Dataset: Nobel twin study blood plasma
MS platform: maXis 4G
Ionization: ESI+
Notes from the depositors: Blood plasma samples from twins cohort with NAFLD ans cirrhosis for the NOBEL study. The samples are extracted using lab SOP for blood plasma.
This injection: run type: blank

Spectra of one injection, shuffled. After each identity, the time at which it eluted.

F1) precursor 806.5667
184.0731 999 C5H15NO4P+
146.9808 63
806.5730 62 C46H81NO8P+ precursor
86.0956 48 C5H12N+
124.9994 45 C2H6O4P+
185.0769 42
603.5394 30
104.1071 20
624.5064 14
623.5025 13
164.9914 11
803.5818 11
625.5186 10
Annotation: Lipid PC 38:6 (C46H80NO8P, [M+H]+); chains and positions are not fixed. Confidence 0.95. RT 13.3 min.

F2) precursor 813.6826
184.0734 999 C5H15NO4P+
810.5984 113
813.6861 61 C47H94N2O6P+ precursor
185.0760 59
811.6070 54
811.6683 49
809.5922 46
124.9999 44 C2H6O4P+
86.0958 25
186.0781 17
146.9821 13
502.3351 12
Annotation: Level 3: SM 42:2;O2 | C47H93N2O6P | [M+H]+. RT 13.1 min.

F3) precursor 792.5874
184.0730 999 C5H15NO4P+
185.0763 176
788.6083 162
124.9989 85 C2H6O4P+
186.0779 63
789.6114 51
86.0965 29
792.5876 24 C46H83NO7P+ precursor
790.6094 19
104.1076 11
Annotation: ether phosphatidylcholine; PC O-38:6; C46H82NO7P; [M+H]+. RT 12.0 min.

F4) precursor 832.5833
184.0730 999 C5H15NO4P+
832.5825 320 C48H83NO8P+ precursor
125.0006 74 C2H6O4P+
86.0961 74 C5H12N+
146.9804 51
828.5522 37
185.0753 33
829.5519 26
649.5148 24
650.5201 15
773.5300 13
166.0639 12
Annotation: Likely formula C48H82NO8P ([M+H]+, ion C48H83NO8P+). Class: Glycerophospholipids. Confidence 0.99. RT 10.8 min.

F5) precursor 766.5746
184.0733 999 C5H15NO4P+
766.5804 172 C44H81NO7P+ precursor
185.0768 71
125.0003 41 C2H6O4P+
86.0962 18
763.5941 14
Annotation: ether phosphatidylcholine; PC O-36:5; C44H80NO7P; [M+H]+. RT 12.9 min.

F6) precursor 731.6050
184.0735 999 C5H15NO4P+
731.6058 174 C41H84N2O6P+ precursor
185.0768 73
125.0003 55 C2H6O4P+
687.4387 17
86.0966 17
686.4537 13
166.0636 11
Annotation: Lipid: SM 36:1;O2 (C41H83N2O6P, [M+H]+). RT 12.1 min.

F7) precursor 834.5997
184.0732 999 C5H15NO4P+
834.6046 158 C48H85NO8P+ precursor
830.5089 96
185.0733 87
124.9993 77 C2H6O4P+
832.5878 42
831.5769 29
158.9868 23
462.3375 21
214.1177 19
648.5226 19
183.0448 18
195.0959 18
104.1098 18
750.5139 18
297.1703 17
504.3643 17
651.5388 17
263.1289 17
113.0586 16
146.9558 16
283.1149 16
784.6011 16
146.9799 16
464.3599 16
776.5208 16
123.1162 15
183.8412 15
Annotation: Level 3: PC 40:6 | C48H84NO8P | [M+H]+. RT 13.9 min.

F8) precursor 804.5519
184.0732 999 C5H15NO4P+
804.5522 315 C46H79NO8P+ precursor
124.9998 76 C2H6O4P+
621.4865 56
146.9817 55
86.0961 43 C5H12N+
185.0771 42
745.4740 30
622.4922 21
478.3311 18
746.4802 16
526.3337 16
313.2753 13
599.4988 10
Annotation: Lipid PC 38:7 (C46H78NO8P, [M+H]+); chains and positions are not fixed. Confidence 0.94. RT 11.3 min.
